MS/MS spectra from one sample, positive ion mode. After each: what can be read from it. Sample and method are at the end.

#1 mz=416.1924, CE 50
medium (5–25 %): m/z 85.028 [C4H5O2+]; 107.049 [C7H7O+]; 107.086 [C8H11+]; 117.070 [C9H9+]; 119.086 [C9H11+]; 141.018 [C6H5O4+]; 141.127 [C9H17O+]; 151.988; 177.127 [C12H17O+]; 205.122 [C13H17O2+]; 323.932; 392.676
very strong (> 60 %): m/z 159.117 [C12H15+]; 163.076 [C10H11O2+]
Annotation: Likely formula C19H26O9 ([M+NH4]+, ion C19H30NO9+). (p = 0.99).

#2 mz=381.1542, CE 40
weak (≤ 5 %): m/z 95.013 [C5H3O2+]; 136.048; 159.081; 159.092; 178.228; 185.071; 205.086 [C12H13O3+ (loss of C7H12O5)]
medium (5–25 %): m/z 85.029 [C4H5O2+]; 117.070 [C9H9+]; 141.018 [C6H5O4+]; 173.060 [C11H9O2+]
strong (25–60 %): m/z 119.086 [C9H11+]
very strong (> 60 %): m/z 159.117 [C12H15+]; 177.127 [C12H17O+]
Annotation: Composition C19H25O8+; not identified further. (p = 1.00).

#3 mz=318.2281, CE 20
weak (≤ 5 %): m/z 241.144 [C13H21O4+ (loss of C3H11NO)]; 248.069; 255.113; 259.155 [C13H23O5+ (loss of C3H9N)]; 260.174; 276.063; 295.123; 300.205
medium (5–25 %): m/z 85.029 [C4H5O2+]; 145.050 [C6H9O4+ (loss of C10H23NO)]; 295.091; 301.120; 302.103
very strong (> 60 %): m/z 318.229 [C16H32NO5+ precursor]
Annotation: [M+H]+ of CAR 9:0;O, C16H31NO5 (rule-based lipid annotation).

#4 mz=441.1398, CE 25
weak (≤ 5 %): m/z 188.146; 381.120 [C18H21O9+ (loss of C2H4O2)]
medium (5–25 %): m/z 165.055 [C9H9O3+]; 199.021; 205.086 [C12H13O3+]; 221.081 [C12H13O4+]; 264.159; 265.141; 265.164; 283.117 [C14H19O6+ (loss of C6H6O5)]; 363.108 [C18H19O8+ (loss of C2H6O3)]; 423.127
strong (25–60 %): m/z 265.107 [C14H17O5+ (loss of C6H8O6)]
very strong (> 60 %): m/z 223.097 [C12H15O4+]
Annotation: Composition C20H25O11+; not identified further. (p = 0.98).

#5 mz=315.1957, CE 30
medium (5–25 %): m/z 147.080 [C10H11O+ (loss of C10H16O2)]; 199.112 [C14H15O+ (loss of C6H12O2)]; 213.128 [C15H17O+ (loss of C5H10O2)]; 223.904; 227.118; 227.143 [C16H19O+ (loss of C4H8O2)]; 232.928; 245.049; 251.899; 255.113; 269.190 [C19H25O+ (loss of CH2O2)]; 297.124; 315.195 [C20H27O3+ precursor]
very strong (> 60 %): m/z 187.112 [C13H15O+ (loss of C7H12O2)]
Annotation: Likely formula C20H26O3 ([M+H]+, ion C20H27O3+). Class: Prenol lipids. (p = 0.92).
Ranked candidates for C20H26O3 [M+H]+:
  CC(C)c1ccc2c(c1)C(=O)CC1C(C)(C(=O)O)CCCC21C: 34%
  CC(C)c1ccc2c(c1)C(=O)CC1C(C)(OC=O)CCCC21C: 4%
  not listed: 62%

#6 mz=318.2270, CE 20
weak (≤ 5 %): m/z 60.081 [C3H10N+]; 139.112 [C9H15O+ (loss of C7H17NO4)]; 155.070 [C8H11O3+ (loss of C8H21NO2)]; 259.155 [C13H23O5+ (loss of C3H9N)]; 272.996; 276.063; 277.112; 295.026; 295.122
medium (5–25 %): m/z 85.029 [C4H5O2+]; 145.050 [C6H9O4+ (loss of C10H23NO)]; 241.144 [C13H21O4+ (loss of C3H11NO)]; 295.090
very strong (> 60 %): m/z 318.228 [C16H32NO5+ precursor]
Annotation: CAR 9:0;O, C16H31NO5, [M+H]+; acylcarnitine by its class-specific fragments.

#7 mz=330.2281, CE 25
medium (5–25 %): m/z 60.081 [C3H10N+]; 86.032; 157.050 [C7H9O4+ (loss of C10H23NO)]; 158.053; 173.096 [C12H13O+ (loss of C5H19NO4)]; 267.150; 271.155 [C14H23O5+ (loss of C3H9N)]; 313.181
strong (25–60 %): m/z 85.029 [C4H5O2+]; 141.128 [C9H17O+ (loss of C8H15NO4)]; 142.131; 272.158
very strong (> 60 %): m/z 169.123 [C10H17O2+ (loss of C7H15NO3)]; 170.126
Annotation: [M+H]+ of CAR 10:1;O, C17H31NO5 (rule-based lipid annotation).

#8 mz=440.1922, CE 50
weak (≤ 5 %): m/z 113.023; 131.049 [C9H7O+]; 170.014; 178.228; 180.034; 193.086 [C11H13O3+]
medium (5–25 %): m/z 73.028 [C3H5O2+]; 85.029 [C4H5O2+]; 98.060 [C5H8NO+]; 141.018 [C6H5O4+]; 149.060 [C9H9O2+]; 154.123 [C9H16NO+]
strong (25–60 %): m/z 264.159 [C15H22NO3+ (loss of C6H8O6)]
very strong (> 60 %): m/z 72.081 [C4H10N+]
Annotation: Likely formula C21H29NO9 ([M+H]+, ion C21H30NO9+). Class: Organooxygen compounds. (p = 0.92).
Ranked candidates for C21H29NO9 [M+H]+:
  O=C(O)C1OC(Oc2cc(CCCCC(=O)N3CCCC3)ccc2O)C(O)C(O)C1O (in silico): 7%
  O=C(O)C1OC(Oc2ccc(CCCCC(=O)N3CCCC3)cc2O)C(O)C(O)C1O (in silico): 7%
  not listed: 86%

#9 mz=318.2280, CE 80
medium (5–25 %): m/z 55.054 [C4H7+]; 62.929; 79.054 [C6H7+]; 84.081 [C5H10N+]; 91.054 [C7H7+]; 95.049 [C6H7O+]; 105.070 [C8H9+]; 115.054 [C9H7+]; 116.966; 117.070 [C9H9+]; 129.070 [C10H9+ (loss of C6H23NO5)]; 178.226
strong (25–60 %): m/z 56.965
very strong (> 60 %): m/z 85.029 [C4H5O2+]
Annotation: Lipid: CAR 9:0;O (C16H31NO5, [M+H]+). The places of the oxygens and of any double bond are not determined.

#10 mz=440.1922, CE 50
weak (≤ 5 %): m/z 113.023 [C5H5O3+]; 129.999; 131.049; 193.086 [C11H13O3+]; 327.328; 388.410
medium (5–25 %): m/z 73.028 [C3H5O2+]; 85.028 [C4H5O2+]; 98.060 [C5H8NO+]; 141.018 [C6H5O4+]; 149.060 [C9H9O2+]; 154.123 [C9H16NO+]; 264.159 [C15H22NO3+ (loss of C6H8O6)]
very strong (> 60 %): m/z 72.081 [C4H10N+]
Annotation: Likely formula C21H29NO9 ([M+H]+, ion C21H30NO9+). Class: Organooxygen compounds. (p = 0.93).
Ranked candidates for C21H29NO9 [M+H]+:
  O=C(O)C1OC(Oc2cc(CCCCC(=O)N3CCCC3)ccc2O)C(O)C(O)C1O (in silico): 7%
  O=C(O)C1OC(Oc2ccc(CCCCC(=O)N3CCCC3)cc2O)C(O)C(O)C1O (in silico): 7%
  not listed: 86%

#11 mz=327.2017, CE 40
weak (≤ 5 %): m/z 257.106; 264.101; 309.101
medium (5–25 %): m/z 56.965; 93.070 [C7H9+]; 98.984; 133.086 [C6H13O3+ (*CCOCCOCCO)]; 191.016; 241.075; 252.910; 259.085; 265.112; 283.121
very strong (> 60 %): m/z 89.060 [C4H9O2+ (*CCOCCO)]
Annotation: heptaethylene glycol, OCCOCCOCCOCCOCCOCCOCCO; C14H30O8, [M+H]+. No standard was run. Class: Organooxygen compounds. (p = 1.00).
Ranked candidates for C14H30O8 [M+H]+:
  heptaethylene glycol, OCCOCCOCCOCCOCCOCCOCCO: 100%
  not listed: 0%

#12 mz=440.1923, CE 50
weak (≤ 5 %): m/z 56.030; 93.070 [C7H9+]; 101.023 [C4H5O3+]; 144.938
medium (5–25 %): m/z 85.028 [C4H5O2+]; 95.013 [C5H3O2+]; 98.060 [C5H8NO+]; 114.066; 141.018 [C6H5O4+]; 149.060 [C9H9O2+]; 154.123 [C9H16NO+]; 193.086 [C11H13O3+]; 264.160 [C15H22NO3+ (loss of C6H8O6)]
very strong (> 60 %): m/z 72.081 [C4H10N+]
Annotation: Likely formula C21H29NO9 ([M+H]+, ion C21H30NO9+). Class: Organooxygen compounds. (p = 0.93).
Ranked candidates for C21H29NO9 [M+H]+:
  O=C(O)C1OC(Oc2cc(CCCCC(=O)N3CCCC3)ccc2O)C(O)C(O)C1O (in silico): 7%
  O=C(O)C1OC(Oc2ccc(CCCCC(=O)N3CCCC3)cc2O)C(O)C(O)C1O (in silico): 7%
  not listed: 86%

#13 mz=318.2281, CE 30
weak (≤ 5 %): m/z 265.075; 276.063; 313.133
medium (5–25 %): m/z 60.081 [C3H10N+]; 139.112 [C9H15O+ (loss of C7H17NO4)]; 144.102 [C7H14NO2+ (loss of C9H18O3)]; 145.050 [C6H9O4+ (loss of C10H23NO)]; 248.068; 266.078; 293.071; 294.073; 295.090
strong (25–60 %): m/z 318.228 [C16H32NO5+ precursor]
very strong (> 60 %): m/z 85.029 [C4H5O2+]
Annotation: Fragments are those of a acylcarnitine. Mass fits CAR 9:0;O, C16H31NO5, as [M+H]+.

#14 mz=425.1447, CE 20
medium (5–25 %): m/z 141.019 [C6H5O4+]; 185.184; 203.108 [C13H15O2+]; 221.118 [C13H17O3+]; 249.078; 251.900; 269.910; 315.124
strong (25–60 %): m/z 207.102 [C12H15O3+]; 231.102 [C14H15O3+ (loss of C6H10O7)]; 267.124 [C14H19O5+ (loss of C6H6O5)]; 407.134 [C20H23O9+ (loss of H2O)]
very strong (> 60 %): m/z 249.113 [C14H17O4+ (loss of C6H8O6)]; 425.145 [C20H25O10+ precursor]
Annotation: Composition C20H25O10+; not identified further. (p = 1.00).

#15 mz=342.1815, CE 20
weak (≤ 5 %): m/z 82.065; 84.081 [C5H10N+]; 148.004; 279.150; 297.078; 301.058; 324.104
medium (5–25 %): m/z 197.129 [C10H17N2O2+ (loss of C9H7NO)]; 262.144 [C15H20NO3+ (loss of C4H4N2)]; 342.181 [C19H24N3O3+ precursor]
strong (25–60 %): m/z 165.139 [C10H17N2+ (loss of C9H7NO3)]; 192.102 [C11H14NO2+ (loss of C8H10N2O)]; 209.129 [C11H17N2O2+ (loss of C8H7NO)]
very strong (> 60 %): m/z 148.112 [C10H14N+ (loss of C9H10N2O3)]
Annotation: Best formula C19H23N3O3 as [M+H]+; not identified further.

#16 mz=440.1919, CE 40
weak (≤ 5 %): m/z 114.066; 148.867; 154.123 [C9H16NO+]; 213.956; 270.912; 300.363; 380.782
medium (5–25 %): m/z 85.028 [C4H5O2+]; 141.018 [C6H5O4+]; 149.060 [C9H9O2+]; 193.086 [C11H13O3+]; 246.149 [C15H20NO2+ (loss of C6H10O7)]
very strong (> 60 %): m/z 72.081 [C4H10N+]; 264.159 [C15H22NO3+ (loss of C6H8O6)]
Annotation: Likely formula C21H29NO9 ([M+H]+, ion C21H30NO9+). Class: Organooxygen compounds. (p = 0.91).
Ranked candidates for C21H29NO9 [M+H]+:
  O=C(O)C1OC(Oc2cc(CCCCC(=O)N3CCCC3)ccc2O)C(O)C(O)C1O (in silico): 7%
  O=C(O)C1OC(Oc2ccc(CCCCC(=O)N3CCCC3)cc2O)C(O)C(O)C1O (in silico): 7%
  not listed: 86%

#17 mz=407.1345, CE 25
medium (5–25 %): m/z 85.029 [C4H5O2+]; 135.117 [C10H15+]; 141.018 [C6H5O4+]; 153.055 [C8H9O3+]; 189.092 [C12H13O2+]; 203.107 [C13H15O2+]; 221.117 [C13H17O3+ (loss of C7H6O6)]; 347.113 [C18H19O7+ (loss of C2H4O2)]
strong (25–60 %): m/z 231.101 [C14H15O3+ (loss of C6H8O6)]; 245.115; 249.112 [C14H17O4+ (loss of C6H6O5)]; 365.123 [C18H21O8+ (loss of C2H2O)]; 407.134 [C20H23O9+ precursor]
very strong (> 60 %): m/z 207.102 [C12H15O3+]
Annotation: Composition C20H23O9+; not identified further. (p = 1.00).

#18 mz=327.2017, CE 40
weak (≤ 5 %): m/z 70.065; 81.070 [C6H9+]; 84.960; 93.070; 107.086 [C8H11+]; 216.890; 233.036; 234.900
medium (5–25 %): m/z 98.984; 133.086 [C6H13O3+ (*CCOCCOCCO)]; 178.225; 252.910; 280.905
very strong (> 60 %): m/z 89.060 [C4H9O2+ (*CCOCCO)]
Annotation: heptaethylene glycol, OCCOCCOCCOCCOCCOCCOCCO; C14H30O8, [M+H]+. No standard was run. Class: Organooxygen compounds. (p = 0.96).
Ranked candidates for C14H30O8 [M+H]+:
  heptaethylene glycol, OCCOCCOCCOCCOCCOCCOCCO: 96%
  not listed: 4%

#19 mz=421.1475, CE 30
weak (≤ 5 %): m/z 86.879; 149.024; 180.102; 199.021; 255.791; 283.004; 287.125; 295.024; 297.360; 305.186; 341.136; 403.137
medium (5–25 %): m/z 421.147 [C19H26NaO9+ precursor]
very strong (> 60 %): m/z 245.115 [C13H18NaO3+ (loss of C6H8O6)]
Annotation: Likely formula C19H26O9 ([M+Na]+, ion C19H26NaO9+). (p = 0.92).
Ranked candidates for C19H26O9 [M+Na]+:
  COc1ccc(CCC(=O)C(C)COC2OC(C(=O)O)C(O)C(O)C2O)cc1: 5%
  COc1ccc(CC(OC2OC(C(=O)O)C(O)C(O)C2O)C(=O)C(C)C)cc1: 5%
  COc1ccc(CCC(=O)C(C)(C)OC2OC(C(=O)O)C(O)C(O)C2O)cc1: 4%
  not listed: 86%

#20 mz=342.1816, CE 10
weak (≤ 5 %): m/z 148.112 [C10H14N+ (loss of C9H10N2O3)]; 165.139 [C10H17N2+ (loss of C9H7NO3)]; 178.227; 192.102 [C11H14NO2+ (loss of C8H10N2O)]; 197.129 [C10H17N2O2+ (loss of C9H7NO)]; 221.122; 301.058; 324.103; 324.216; 334.919
medium (5–25 %): m/z 209.128 [C11H17N2O2+ (loss of C8H7NO)]; 262.144 [C15H20NO3+ (loss of C4H4N2)]
very strong (> 60 %): m/z 342.181 [C19H24N3O3+ precursor]
Annotation: C19H24N3O3+ fits the precursor and fragments; [M+H]+ of C19H23N3O3. Structure not assigned.

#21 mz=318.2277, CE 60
weak (≤ 5 %): m/z 57.034 [C3H5O+]; 60.081 [C3H10N+]; 72.081; 84.960; 117.070; 139.922; 163.018
medium (5–25 %): m/z 55.054 [C4H7+]; 69.070 [C5H9+]; 81.070 [C6H9+]; 91.054 [C7H7+]; 93.070 [C7H9+]
strong (25–60 %): m/z 56.965
very strong (> 60 %): m/z 85.029 [C4H5O2+]
Annotation: acylcarnitine; CAR 9:0;O; C16H31NO5; [M+H]+.

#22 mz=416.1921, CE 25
weak (≤ 5 %): m/z 89.060 [C4H9O2+]; 133.086; 299.127; 376.034; 398.119
medium (5–25 %): m/z 141.018 [C6H5O4+]; 147.080 [C10H11O+]; 163.075 [C10H11O2+]; 177.127 [C12H17O+]; 187.112 [C13H15O+]; 304.048; 363.143 [C19H23O7+ (loss of 2 H2O + NH3)]
strong (25–60 %): m/z 159.117 [C12H15+]
very strong (> 60 %): m/z 205.122 [C13H17O2+]
Annotation: Likely formula C19H26O9 ([M+NH4]+, ion C19H30NO9+). (p = 0.92).

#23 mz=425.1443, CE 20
medium (5–25 %): m/z 141.018 [C6H5O4+]; 178.225; 203.106 [C13H15O2+]; 221.117 [C13H17O3+]; 231.138 [C15H19O2+ (loss of C5H6O8)]; 249.076 [C13H13O5+ (loss of C7H12O5)]; 249.147; 315.123 [C18H19O5+ (loss of C2H6O5)]
strong (25–60 %): m/z 207.102 [C12H15O3+]; 231.102 [C14H15O3+ (loss of C6H10O7)]; 267.123 [C14H19O5+ (loss of C6H6O5)]; 407.134 [C20H23O9+ (loss of H2O)]
very strong (> 60 %): m/z 249.112 [C14H17O4+ (loss of C6H8O6)]; 425.145 [C20H25O10+ precursor]
Annotation: Composition C20H25O10+; not identified further. (p = 0.98).

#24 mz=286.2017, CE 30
weak (≤ 5 %): m/z 55.054; 145.101; 173.096; 178.227; 189.044; 252.911; 263.037
medium (5–25 %): m/z 60.081 [C3H10N+]; 97.101 [C7H13+ (loss of C8H15NO4)]; 125.096 [C8H13O+ (loss of C7H15NO3)]; 191.016; 227.129 [C12H19O4+ (loss of C3H9N)]; 286.202 [C15H28NO4+ precursor]
very strong (> 60 %): m/z 85.029 [C4H5O2+]
Annotation: [M+H]+ of CAR 8:1, C15H27NO4 (rule-based lipid annotation).

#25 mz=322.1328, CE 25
medium (5–25 %): m/z 173.064 [C8H13O2S+ (loss of C5H11NO4)]; 299.080; 305.106 [C13H21O6S+ (loss of NH3)]
strong (25–60 %): m/z 119.086 [C9H11+]; 155.107 [C9H15O2+ (loss of C4H9NO4S)]; 215.074 [C10H15O3S+ (loss of C3H9NO3)]; 240.106 [C12H18NO2S+ (loss of CH6O4)]; 255.032; 276.127 [C12H22NO4S+ (loss of CH2O2)]; 286.111 [C13H20NO4S+ (loss of 2 H2O)]
very strong (> 60 %): m/z 137.096 [C9H13O+ (loss of C4H11NO5S)]; 165.091 [C10H13O2+ (loss of C3H11NO4S)]; 183.102 [C10H15O3+ (loss of C3H9NO3S)]; 201.113 [C10H17O4+ (loss of C3H7NO2S)]
Annotation: Likely formula C13H23NO6S ([M+H]+, ion C13H24NO6S+). Class: Carboxylic acids and derivatives. (p = 0.95).
Ranked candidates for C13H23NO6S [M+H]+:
  NC(CSC(CCCCCCC(=O)O)CC(=O)O)C(=O)O (in silico): 13%
  not listed: 87%

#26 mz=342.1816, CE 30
weak (≤ 5 %): m/z 82.065; 85.029; 96.081; 98.096; 134.096; 163.122; 197.129; 209.129; 279.150
medium (5–25 %): m/z 84.081 [C5H10N+]; 165.139 [C10H17N2+ (loss of C9H7NO3)]; 192.102 [C11H14NO2+ (loss of C8H10N2O)]; 262.144 [C15H20NO3+ (loss of C4H4N2)]
very strong (> 60 %): m/z 148.112 [C10H14N+ (loss of C9H10N2O3)]
Annotation: Formula C19H23N3O3 ([M+H]+), rings plus double bonds: 10. No structure assigned.

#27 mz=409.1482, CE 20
weak (≤ 5 %): m/z 137.060; 199.021; 215.106; 228.816; 231.101; 251.126; 270.165; 273.018; 368.022; 386.109
medium (5–25 %): m/z 233.079 [C11H14NaO4+ (loss of C7H12O5)]; 233.151 [C13H22NaO2+ (loss of C5H4O7)]
strong (25–60 %): m/z 409.148 [C18H26NaO9+ precursor]
very strong (> 60 %): m/z 233.116 [C12H18NaO3+ (loss of C6H8O6)]
Annotation: Likely formula C18H26O9 ([M+Na]+, ion C18H26NaO9+). (p = 0.90).

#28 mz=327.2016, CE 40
weak (≤ 5 %): m/z 95.049 [C6H7O+]; 114.066; 117.070 [C9H9+]; 137.060 [C8H9O2+ (loss of C6H22O6)]; 233.036
medium (5–25 %): m/z 56.965; 70.065; 87.044 [C4H7O2+]; 98.984; 133.086 [C6H13O3+ (*CCOCCOCCO)]; 191.016; 252.910; 280.905
very strong (> 60 %): m/z 89.060 [C4H9O2+ (*CCOCCO)]
Annotation: heptaethylene glycol, OCCOCCOCCOCCOCCOCCOCCO; C14H30O8, [M+H]+. No standard was run. Class: Organooxygen compounds. (p = 0.93).
Ranked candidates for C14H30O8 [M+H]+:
  heptaethylene glycol, OCCOCCOCCOCCOCCOCCOCCO: 93%
  not listed: 7%

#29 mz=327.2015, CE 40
weak (≤ 5 %): m/z 55.054; 56.965; 84.960; 87.044 [C4H7O2+]; 93.070; 107.085; 233.036; 257.106; 259.086; 280.905
medium (5–25 %): m/z 98.984; 133.086 [C6H13O3+ (*CCOCCOCCO)]; 252.910
very strong (> 60 %): m/z 89.060 [C4H9O2+ (*CCOCCO)]
Annotation: heptaethylene glycol, OCCOCCOCCOCCOCCOCCOCCO; C14H30O8, [M+H]+. No standard was run. Class: Organooxygen compounds. (p = 0.97).
Ranked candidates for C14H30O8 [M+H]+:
  heptaethylene glycol, OCCOCCOCCOCCOCCOCCOCCO: 97%
  not listed: 3%

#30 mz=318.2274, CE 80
medium (5–25 %): m/z 55.054 [C4H7+]; 60.081 [C3H10N+]; 79.054 [C6H7+]; 81.070 [C6H9+]; 84.081 [C5H10N+]; 84.960; 91.054 [C7H7+]; 105.070 [C8H9+]; 116.966; 117.070 [C9H9+]; 128.062 [C10H8+•]; 178.214
strong (25–60 %): m/z 56.965
very strong (> 60 %): m/z 85.029 [C4H5O2+]
Annotation: Fragments are those of a acylcarnitine. Mass fits CAR 9:0;O, C16H31NO5, as [M+H]+. Only the carbons, unsaturation and extra oxygens of the chain are known.

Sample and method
Species named by the depositors: Homo sapiens
Project: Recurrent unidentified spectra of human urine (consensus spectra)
